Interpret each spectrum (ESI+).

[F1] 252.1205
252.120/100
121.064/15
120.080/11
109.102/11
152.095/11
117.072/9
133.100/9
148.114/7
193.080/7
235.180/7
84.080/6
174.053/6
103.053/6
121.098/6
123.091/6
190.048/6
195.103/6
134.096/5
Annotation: Composition C11H19NNaO4+; not identified further. This ion alone may not settle the call. Confidence 0.95. RT = 3.2 min.
Assigned peaks: 252.120: precursor; 195.103: C11H15O3+ (H4NNaO lost); 134.096: C9H12N+ (C2H7NaO4 lost); 133.100: C10H13+ (CH6NNaO4 lost); 121.064: C8H9O+ (C3H10NNaO3 lost); 120.080: C8H10N+ (C3H9NaO4 lost); 109.102: C8H13+ (C3H6NNaO4 lost); 84.080: C5H10N+ (C6H9NaO4 lost)

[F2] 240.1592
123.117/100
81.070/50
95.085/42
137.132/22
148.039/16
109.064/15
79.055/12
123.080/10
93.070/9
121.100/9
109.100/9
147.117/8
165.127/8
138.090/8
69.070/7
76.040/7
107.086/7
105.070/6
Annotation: Composition C13H22NO3+; not identified further. Confidence 0.99. RT = 3.3 min.
Assigned peaks: 165.127: C11H17O+ (C2H5NO2 lost); 147.117: C11H15+ (C2H7NO3 lost); 137.132: C10H17+ (C3H5NO3 lost); 123.117: C9H15+ (C4H7NO3 lost); 123.080: C8H11O+ (C5H11NO2 lost); 121.100: C9H13+ (C4H9NO3 lost); 109.100: C8H13+ (C5H9NO3 lost); 109.064: C7H9O+ (C6H13NO2 lost); 107.086: C8H11+ (C5H11NO3 lost); 105.070: C8H9+ (C5H13NO3 lost); 95.085: C7H11+ (C6H11NO3 lost); 93.070: C7H9+ (C6H13NO3 lost); 81.070: C6H9+ (C7H13NO3 lost); 79.055: C6H7+ (C7H15NO3 lost); 76.040: C2H6NO2+ (C11H16O lost); 69.070: C5H9+ (C8H13NO3 lost)

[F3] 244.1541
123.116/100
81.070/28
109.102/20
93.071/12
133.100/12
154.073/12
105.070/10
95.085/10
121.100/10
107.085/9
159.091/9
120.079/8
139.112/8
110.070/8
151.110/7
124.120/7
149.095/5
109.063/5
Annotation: Composition C12H22NO4+; not identified further. Confidence 0.92. RT = 3.4 min.
Assigned peaks: 149.095: C10H13O+ (C2H9NO3 lost); 139.112: C9H15O+ (C3H7NO3 lost); 133.100: C10H13+ (C2H9NO4 lost); 123.116: C9H15+ (C3H7NO4 lost); 121.100: C9H13+ (C3H9NO4 lost); 109.102: C8H13+ (C4H9NO4 lost); 109.063: C7H9O+ (C5H13NO3 lost); 107.085: C8H11+ (C4H11NO4 lost); 105.070: C8H9+ (C4H13NO4 lost); 95.085: C7H11+ (C5H11NO4 lost); 81.070: C6H9+ (C6H13NO4 lost)

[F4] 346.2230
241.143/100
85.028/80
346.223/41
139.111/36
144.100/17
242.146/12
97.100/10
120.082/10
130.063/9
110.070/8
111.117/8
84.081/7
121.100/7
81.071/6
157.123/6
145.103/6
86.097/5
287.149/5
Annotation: acylcarnitine; CAR 10:1;O2; C17H31NO6; [M+H]+. RT = 3.5 min.
Assigned peaks: 346.223: precursor; 287.149: C14H23O6+ (C3H9N lost); 241.143: C13H21O4+ (C4H11NO2 lost); 157.123: C9H17O2+ (C8H15NO4 lost); 139.111: C9H15O+; 121.100: C9H13+; 120.082: C8H10N+; 111.117: C8H15+; 97.100: C7H13+; 86.097: C5H12N+; 85.028: C4H5O2+; 84.081: C5H10N+; 81.071: C6H9+

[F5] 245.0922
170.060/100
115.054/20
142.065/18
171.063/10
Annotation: Ion C13H13N2O3+, likely [M+H]+ of C13H12N2O3; structure open. Likely class: Carboxylic acids and derivatives. Confidence 1.00. RT = 3.6 min.
Assigned peaks: 170.060: C11H8NO+ (C2H5NO2 lost); 142.065: C10H8N+ (C3H5NO3 lost); 115.054: C9H7+ (C4H6N2O3 lost)
Ranked candidates for C13H12N2O3 [M+H]+: Indolyl-3-acryloylglycine, O=C(O)CNC(=O)C=Cc1c[nH]c2ccccc12, p=30%; 2-[3-(1H-indol-2-yl)prop-2-enoylamino]acetic acid, O=C(O)CNC(=O)C=Cc1cc2ccccc2[nH]1, p=18%; something else, p=52%

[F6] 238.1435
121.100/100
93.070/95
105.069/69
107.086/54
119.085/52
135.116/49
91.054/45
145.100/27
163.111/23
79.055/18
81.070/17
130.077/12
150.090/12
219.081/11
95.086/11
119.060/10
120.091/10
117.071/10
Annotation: Composition C13H20NO3+; not identified further. Likely class: Carboxylic acids and derivatives. Confidence 0.99. RT = 3.6 min.
Assigned peaks: 163.111: C11H15O+ (C2H5NO2 lost); 150.090: C9H12NO+ (C4H8O2 lost); 145.100: C11H13+ (C2H7NO3 lost); 135.116: C10H15+ (C3H5NO3 lost); 121.100: C9H13+ (C4H7NO3 lost); 119.085: C9H11+ (C4H9NO3 lost); 117.071: C9H9+ (C4H11NO3 lost); 107.086: C8H11+ (C5H9NO3 lost); 105.069: C8H9+ (C5H11NO3 lost); 95.086: C7H11+ (C6H9NO3 lost); 93.070: C7H9+ (C6H11NO3 lost); 91.054: C7H7+ (C6H13NO3 lost); 81.070: C6H9+ (C7H11NO3 lost); 79.055: C6H7+ (C7H13NO3 lost)

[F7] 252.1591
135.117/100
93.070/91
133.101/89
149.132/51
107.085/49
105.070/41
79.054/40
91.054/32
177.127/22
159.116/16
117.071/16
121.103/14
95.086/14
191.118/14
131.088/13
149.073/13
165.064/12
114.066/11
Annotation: Composition C14H22NO3+; not identified further. Likely class: Carboxylic acids and derivatives. Confidence 0.99. RT = 3.7 min.
Assigned peaks: 177.127: C12H17O+ (C2H5NO2 lost); 159.116: C12H15+ (C2H7NO3 lost); 149.132: C11H17+ (C3H5NO3 lost); 135.117: C10H15+ (C4H7NO3 lost); 133.101: C10H13+ (C4H9NO3 lost); 117.071: C9H9+ (C5H13NO3 lost); 107.085: C8H11+ (C6H11NO3 lost); 105.070: C8H9+ (C6H13NO3 lost); 95.086: C7H11+ (C7H11NO3 lost); 93.070: C7H9+ (C7H13NO3 lost); 91.054: C7H7+ (C7H15NO3 lost); 79.054: C6H7+ (C8H15NO3 lost)

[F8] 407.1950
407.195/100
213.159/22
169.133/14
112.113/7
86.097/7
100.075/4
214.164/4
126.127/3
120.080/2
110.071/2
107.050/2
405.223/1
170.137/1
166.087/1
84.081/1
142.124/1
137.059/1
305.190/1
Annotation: Ion C22H28N2NaO4+, likely [M+Na]+ of C22H28N2O4; structure open. This ion alone may not settle the call. Confidence 0.92. RT = 4.0 min.
Assigned peaks: 407.195: precursor; 305.190: C20H26NaO+ (C2H2N2O3 lost); 213.159: C11H21N2O2+ (C11H7NaO2 lost); 169.133: C9H17N2O+; 166.087: C9H12NO2+; 137.059: C8H9O2+; 126.127: C8H16N+; 120.080: C8H10N+; 112.113: C7H14N+; 107.050: C7H7O+; 100.075: C5H10NO+; 86.097: C5H12N+; 84.081: C5H10N+

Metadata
Organism or sample type: Mus musculus
Instrument: maXis
Preparation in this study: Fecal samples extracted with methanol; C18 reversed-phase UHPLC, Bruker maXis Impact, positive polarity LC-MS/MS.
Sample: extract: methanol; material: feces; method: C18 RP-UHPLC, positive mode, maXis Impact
Title: SEED Mouse Fecal
